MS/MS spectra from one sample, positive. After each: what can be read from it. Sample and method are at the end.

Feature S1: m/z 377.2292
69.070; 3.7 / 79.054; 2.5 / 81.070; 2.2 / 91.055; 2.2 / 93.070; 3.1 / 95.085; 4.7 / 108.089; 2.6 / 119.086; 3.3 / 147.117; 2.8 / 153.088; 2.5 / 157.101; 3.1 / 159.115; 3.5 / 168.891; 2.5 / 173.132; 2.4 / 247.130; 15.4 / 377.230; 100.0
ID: C20H34NaO5+; most likely C20H34O5 as [M+Na]+. No structure assigned. Estimated probability 0.95. Retention 5.2 min.
Annotated peaks: 377.230 = C20H34NaO5+ precursor; 247.130 = C13H20NaO3+; 173.132 = C13H17+; 157.101 = C12H13+; 153.088 = C7H14NaO2+; 147.117 = C11H15+; 119.086 = C9H11+; 95.085 = C7H11+; 93.070 = C7H9+; 91.055 = C7H7+; 81.070 = C6H9+; 79.054 = C6H7+; 69.070 = C5H9+

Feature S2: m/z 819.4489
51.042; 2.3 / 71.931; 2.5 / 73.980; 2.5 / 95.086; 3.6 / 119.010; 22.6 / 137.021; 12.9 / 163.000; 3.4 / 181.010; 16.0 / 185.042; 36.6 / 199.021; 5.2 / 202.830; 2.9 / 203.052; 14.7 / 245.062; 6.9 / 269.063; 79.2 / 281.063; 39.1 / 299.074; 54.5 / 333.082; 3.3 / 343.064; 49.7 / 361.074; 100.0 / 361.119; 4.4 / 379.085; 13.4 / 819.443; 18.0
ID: C42H68NaO14+; most likely C42H68O14 as [M+Na]+. No structure assigned. Likely class: Prenol lipids. Estimated probability 0.99. Retention 5.1 min.
Annotated peaks: 819.443 = C42H68NaO14+ precursor; 379.085 = C12H20NaO12+; 361.074 = C12H18NaO11+; 343.064 = C12H16NaO10+; 299.074 = C11H16NaO8+; 281.063 = C11H14NaO7+; 269.063 = C10H14NaO7+; 245.062 = C8H14NaO7+; 203.052 = C6H12NaO6+; 199.021 = C6H8NaO6+; 185.042 = C6H10NaO5+; 181.010 = C6H6NaO5+; 137.021 = C5H6NaO3+; 119.010 = C5H4NaO2+
Ranked candidates for C42H68O14 [M+Na]+: Soyasaponin III, CC1(C)CC(O)C2(C)CCC3(C)C(=CCC4C5(C)CCC(OC6OC(C(=O)O)C(O)C(O)C6OC6OC(CO)C(O)C(O)C6O)C(C)(CO)C5CCC43C)C2C1, p=0.47; CC1(C)CCC2(CO)C(O)CC3(C)C(=CCC4C5(C)CCC(OC6OC(C(=O)O)C(O)C(O)C6OC6OC(CO)C(O)C(O)C6O)C(C)(C)C5CCC43C)C2C1, p=0.05; CC1(C)CCC2(C(=O)O)CCC3(C)C(CCC4C5(C)CCCC(C)(OC6OC(C(=O)O)C(O)C(O)C6OC6OC(CO)C(O)C(O)C6O)C5CCC43C)C2(C)C1, p=0.04; not listed, p=0.44

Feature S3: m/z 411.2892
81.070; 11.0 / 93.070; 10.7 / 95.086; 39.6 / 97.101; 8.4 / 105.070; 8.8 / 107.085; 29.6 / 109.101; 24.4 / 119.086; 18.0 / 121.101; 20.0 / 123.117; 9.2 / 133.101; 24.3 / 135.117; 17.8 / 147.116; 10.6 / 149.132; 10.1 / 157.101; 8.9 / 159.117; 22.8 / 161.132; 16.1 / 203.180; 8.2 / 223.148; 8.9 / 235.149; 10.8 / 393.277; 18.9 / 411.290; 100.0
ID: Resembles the [M+H-H2O]+ spectrum of enoxolone (CC1(C(=O)O)CCC2(C)CCC3(C)C(=CC(=O)C4C5(C)CCC(O)C(C)(C)C5CCC43C)C2C1, m/z 453.3363); the precursor differs by -C3H6. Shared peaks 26, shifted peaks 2. That gives C27H39O3+. The link is tentative. Retention 5.1 min.
Annotated peaks: 411.290 = C27H39O3+ precursor; 393.277 = C27H37O2+ (loss of H2O); 161.132 = C12H17+; 159.117 = C12H15+; 157.101 = C12H13+; 149.132 = C11H17+; 147.116 = C11H15+; 135.117 = C10H15+; 133.101 = C10H13+; 123.117 = C9H15+; 121.101 = C9H13+; 119.086 = C9H11+; 109.101 = C8H13+; 107.085 = C8H11+; 105.070 = C8H9+; 95.086 = C7H11+; 93.070 = C7H9+; 81.070 = C6H9+

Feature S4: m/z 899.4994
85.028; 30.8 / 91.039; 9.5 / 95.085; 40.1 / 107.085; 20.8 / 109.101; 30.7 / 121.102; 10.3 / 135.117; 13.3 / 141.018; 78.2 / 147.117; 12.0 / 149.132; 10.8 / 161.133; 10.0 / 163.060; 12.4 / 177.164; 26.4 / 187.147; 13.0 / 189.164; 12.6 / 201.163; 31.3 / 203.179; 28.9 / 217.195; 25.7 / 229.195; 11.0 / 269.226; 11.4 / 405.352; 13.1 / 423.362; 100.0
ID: Ion formula C46H75O17+; adduct and structure open. Estimated probability 0.99. Retention 5.1 min.
Annotated peaks: 423.362 = C30H47O+; 405.352 = C30H45+; 269.226 = C20H29+; 229.195 = C17H25+; 217.195 = C16H25+; 203.179 = C15H23+; 201.163 = C15H21+; 189.164 = C14H21+; 187.147 = C14H19+; 177.164 = C13H21+; 163.060 = C6H11O5+; 161.133 = C12H17+; 149.132 = C11H17+; 147.117 = C11H15+; 141.018 = C6H5O4+; 135.117 = C10H15+; 121.102 = C9H13+; 109.101 = C8H13+; 107.085 = C8H11+; 95.085 = C7H11+; 91.039 = C3H7O3+; 85.028 = C4H5O2+

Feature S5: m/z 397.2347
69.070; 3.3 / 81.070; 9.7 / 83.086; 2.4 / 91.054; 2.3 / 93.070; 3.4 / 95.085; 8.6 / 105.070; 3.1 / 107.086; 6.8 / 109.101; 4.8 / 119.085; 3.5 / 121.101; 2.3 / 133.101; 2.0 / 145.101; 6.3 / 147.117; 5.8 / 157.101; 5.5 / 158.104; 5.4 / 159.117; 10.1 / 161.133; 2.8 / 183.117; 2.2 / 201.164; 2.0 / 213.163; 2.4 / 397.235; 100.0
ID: C23H34NaO4+; most likely C23H34O4 as [M+Na]+. No structure assigned. Estimated probability 0.96. Retention 5.2 min.
Annotated peaks: 397.235 = C23H34NaO4+ precursor; 213.163 = C16H21+; 201.164 = C15H21+; 183.117 = C14H15+; 161.133 = C12H17+; 159.117 = C12H15+; 157.101 = C12H13+; 147.117 = C11H15+; 145.101 = C11H13+; 133.101 = C10H13+; 121.101 = C9H13+; 119.085 = C9H11+; 109.101 = C8H13+; 107.086 = C8H11+; 105.070 = C8H9+; 95.085 = C7H11+; 93.070 = C7H9+; 91.054 = C7H7+; 83.086 = C6H11+; 81.070 = C6H9+; 69.070 = C5H9+
Ranked candidates for C23H34O4 [M+Na]+: Androstenediol diacetate, CC(=O)OC1CCC2(C)C(=CCC3C2CCC2(C)C(OC(C)=O)CCC32)C1, p=0.22; CC(=O)OC1CCC2C3CC(OC(C)=O)C45CC4CCC5(C)C3CCC12C, p=0.04; 21-acetoxypregnenolone, CC(=O)OCC(=O)C1CCC2C3CC=C4CC(O)CCC4(C)C3CCC12C, p=0.03; not listed, p=0.71

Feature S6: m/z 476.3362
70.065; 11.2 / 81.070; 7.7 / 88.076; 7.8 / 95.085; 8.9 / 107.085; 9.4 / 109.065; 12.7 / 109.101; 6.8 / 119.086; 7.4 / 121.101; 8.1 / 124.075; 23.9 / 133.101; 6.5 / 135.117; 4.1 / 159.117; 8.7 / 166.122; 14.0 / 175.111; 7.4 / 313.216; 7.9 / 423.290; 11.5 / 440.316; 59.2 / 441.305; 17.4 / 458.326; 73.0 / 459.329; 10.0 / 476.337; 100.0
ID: Ion formula C28H46NO5+; adduct and structure open. Estimated probability 0.98. Retention 5.0 min.
Annotated peaks: 476.337 = C28H46NO5+ precursor; 458.326 = C28H44NO4+ (loss of H2O); 440.316 = C28H42NO3+ (loss of 2 H2O); 423.290 = C28H39O3+ (loss of 2 H2O + NH3); 313.216 = C21H29O2+; 175.111 = C12H15O+; 166.122 = C10H16NO+; 159.117 = C12H15+; 135.117 = C10H15+; 133.101 = C10H13+; 124.075 = C7H10NO+; 121.101 = C9H13+; 119.086 = C9H11+; 109.101 = C8H13+; 109.065 = C7H9O+; 107.085 = C8H11+; 95.085 = C7H11+; 88.076 = C4H10NO+; 81.070 = C6H9+; 70.065 = C4H8N+

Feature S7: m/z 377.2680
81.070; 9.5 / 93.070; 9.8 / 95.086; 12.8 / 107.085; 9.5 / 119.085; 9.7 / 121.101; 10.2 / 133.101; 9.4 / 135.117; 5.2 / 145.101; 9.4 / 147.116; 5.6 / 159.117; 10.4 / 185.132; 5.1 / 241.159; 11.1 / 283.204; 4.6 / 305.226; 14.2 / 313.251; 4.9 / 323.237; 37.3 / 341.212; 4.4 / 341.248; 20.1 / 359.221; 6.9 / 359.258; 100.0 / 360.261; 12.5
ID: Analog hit: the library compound | CC(CCC(=O)O)C1CCC2C3C(=O)CC4CC(=O)CCC4(C)C3CCC12C | [M+H]+ | delta -12.0000 | -C. 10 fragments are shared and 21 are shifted. Formula C23H36O4, [M+H]+. The formula is firmer than the structure. Retention 5.1 min.
Annotated peaks: 359.258 = C23H35O3+ (loss of H2O); 341.248 = C23H33O2+ (loss of 2 H2O); 323.237 = C23H31O+ (loss of 3 H2O); 305.226 = C23H29+ (loss of H8O4); 185.132 = C14H17+; 159.117 = C12H15+; 147.116 = C11H15+; 145.101 = C11H13+; 135.117 = C10H15+; 133.101 = C10H13+; 121.101 = C9H13+; 119.085 = C9H11+; 107.085 = C8H11+; 95.086 = C7H11+; 93.070 = C7H9+; 81.070 = C6H9+

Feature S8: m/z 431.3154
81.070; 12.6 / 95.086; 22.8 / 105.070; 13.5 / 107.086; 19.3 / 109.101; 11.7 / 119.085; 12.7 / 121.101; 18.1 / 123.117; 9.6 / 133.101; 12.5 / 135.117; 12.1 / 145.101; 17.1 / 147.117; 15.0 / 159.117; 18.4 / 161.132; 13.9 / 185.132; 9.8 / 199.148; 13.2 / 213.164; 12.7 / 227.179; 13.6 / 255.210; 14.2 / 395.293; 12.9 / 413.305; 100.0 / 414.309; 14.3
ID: Ion formula C27H43O4+; adduct and structure open. Likely class: Steroids and steroid derivatives. Estimated probability 1.00. Retention 5.0 min.
Annotated peaks: 413.305 = C27H41O3+ (loss of H2O); 395.293 = C27H39O2+ (loss of 2 H2O); 255.210 = C19H27+; 227.179 = C17H23+; 213.164 = C16H21+; 199.148 = C15H19+; 185.132 = C14H17+; 161.132 = C12H17+; 159.117 = C12H15+; 147.117 = C11H15+; 145.101 = C11H13+; 135.117 = C10H15+; 133.101 = C10H13+; 123.117 = C9H15+; 121.101 = C9H13+; 119.085 = C9H11+; 109.101 = C8H13+; 107.086 = C8H11+; 105.070 = C8H9+; 95.086 = C7H11+; 81.070 = C6H9+

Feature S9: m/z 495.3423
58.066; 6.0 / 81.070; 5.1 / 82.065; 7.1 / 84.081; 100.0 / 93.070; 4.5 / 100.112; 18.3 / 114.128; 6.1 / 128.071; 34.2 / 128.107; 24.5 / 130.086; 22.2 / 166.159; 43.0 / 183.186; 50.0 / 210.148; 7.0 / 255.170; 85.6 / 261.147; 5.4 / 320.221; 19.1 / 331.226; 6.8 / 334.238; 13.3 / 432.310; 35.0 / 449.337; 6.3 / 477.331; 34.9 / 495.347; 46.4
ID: Ion formula C27H47N2O6+; adduct and structure open. Estimated probability 0.93. Retention 5.1 min.
Annotated peaks: 495.347 = C27H47N2O6+ precursor; 477.331 = C27H45N2O5+ (loss of H2O); 449.337 = C26H45N2O4+ (loss of CH2O2); 432.310 = C26H42NO4+ (loss of CH5NO2); 334.238 = C20H32NO3+; 331.226 = C21H31O3+; 320.221 = C19H30NO3+; 255.170 = C13H23N2O3+; 210.148 = C12H20NO2+; 183.186 = C11H23N2+; 166.159 = C11H20N+; 130.086 = C6H12NO2+; 128.107 = C7H14NO+; 128.071 = C6H10NO2+; 114.128 = C7H16N+; 100.112 = C6H14N+; 93.070 = C7H9+; 84.081 = C5H10N+; 82.065 = C5H8N+; 81.070 = C6H9+; 58.066 = C3H8N+

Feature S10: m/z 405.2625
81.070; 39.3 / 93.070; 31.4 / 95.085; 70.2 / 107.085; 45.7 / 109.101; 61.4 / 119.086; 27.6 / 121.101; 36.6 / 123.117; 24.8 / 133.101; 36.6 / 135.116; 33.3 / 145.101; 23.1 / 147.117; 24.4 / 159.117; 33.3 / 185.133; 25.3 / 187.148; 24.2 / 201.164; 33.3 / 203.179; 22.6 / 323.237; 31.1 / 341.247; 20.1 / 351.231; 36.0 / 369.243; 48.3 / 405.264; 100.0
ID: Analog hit: 12-Ketolithocholic acid | CC(CCC(=O)O)C1CCC2C3CCC4CC(O)CCC4(C)C3CC(=O)C12C | [M+H]+ | delta +13.9793 | +O -H2. 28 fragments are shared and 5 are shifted. So [M+H]+ of C24H36O5. The link is tentative. Retention 5.2 min.
Annotated peaks: 405.264 = C24H37O5+ precursor; 369.243 = C24H33O3+ (loss of 2 H2O); 351.231 = C24H31O2+ (loss of 3 H2O); 341.247 = C23H33O2+ (loss of CH2O2 + H2O); 323.237 = C23H31O+ (loss of CH6O4); 201.164 = C15H21+; 187.148 = C14H19+; 185.133 = C14H17+; 159.117 = C12H15+; 147.117 = C11H15+; 145.101 = C11H13+; 135.116 = C10H15+; 133.101 = C10H13+; 121.101 = C9H13+; 119.086 = C9H11+; 109.101 = C8H13+; 107.085 = C8H11+; 95.085 = C7H11+; 93.070 = C7H9+; 81.070 = C6H9+

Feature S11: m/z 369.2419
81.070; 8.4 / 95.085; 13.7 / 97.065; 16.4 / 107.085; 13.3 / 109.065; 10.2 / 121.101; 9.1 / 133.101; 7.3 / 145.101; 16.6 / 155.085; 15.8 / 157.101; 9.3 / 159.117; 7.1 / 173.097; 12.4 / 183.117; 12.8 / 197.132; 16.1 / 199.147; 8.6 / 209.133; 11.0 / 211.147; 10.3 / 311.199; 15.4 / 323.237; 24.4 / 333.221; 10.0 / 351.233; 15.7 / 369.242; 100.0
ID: Ion formula C24H33O3+; adduct and structure open. Estimated probability 1.00. Retention 5.1 min.
Annotated peaks: 369.242 = C24H33O3+ precursor; 351.233 = C24H31O2+ (loss of H2O); 333.221 = C24H29O+ (loss of 2 H2O); 323.237 = C23H31O+ (loss of CH2O2); 311.199 = C21H27O2+ (loss of C3H6O); 211.147 = C16H19+; 209.133 = C16H17+; 199.147 = C15H19+; 197.132 = C15H17+; 183.117 = C14H15+; 173.097 = C12H13O+; 159.117 = C12H15+; 157.101 = C12H13+; 155.085 = C12H11+; 145.101 = C11H13+; 133.101 = C10H13+; 121.101 = C9H13+; 109.065 = C7H9O+; 107.085 = C8H11+; 97.065 = C6H9O+; 95.085 = C7H11+; 81.070 = C6H9+

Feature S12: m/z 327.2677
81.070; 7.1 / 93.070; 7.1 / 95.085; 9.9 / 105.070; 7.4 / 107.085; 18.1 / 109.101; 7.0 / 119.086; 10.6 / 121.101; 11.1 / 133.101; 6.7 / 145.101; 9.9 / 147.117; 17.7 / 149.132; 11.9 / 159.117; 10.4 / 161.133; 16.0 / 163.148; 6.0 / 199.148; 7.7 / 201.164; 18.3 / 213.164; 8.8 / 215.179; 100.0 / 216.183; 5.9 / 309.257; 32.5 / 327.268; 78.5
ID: Ion formula C23H35O+; adduct and structure open. Estimated probability 1.00. Retention 5.1 min.
Annotated peaks: 327.268 = C23H35O+ precursor; 309.257 = C23H33+ (loss of H2O); 215.179 = C16H23+; 213.164 = C16H21+; 201.164 = C15H21+; 199.148 = C15H19+; 163.148 = C12H19+; 161.133 = C12H17+; 159.117 = C12H15+; 149.132 = C11H17+; 147.117 = C11H15+; 145.101 = C11H13+; 133.101 = C10H13+; 121.101 = C9H13+; 119.086 = C9H11+; 109.101 = C8H13+; 107.085 = C8H11+; 105.070 = C8H9+; 95.085 = C7H11+; 93.070 = C7H9+; 81.070 = C6H9+

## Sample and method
Source: Homo sapiens
MS platform: Q Exactive
Preparation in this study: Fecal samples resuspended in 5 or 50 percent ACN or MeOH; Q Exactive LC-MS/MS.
Extract: 5% methanol
Material: feces
Study: Fecal characterization test dataset
Tags: feces
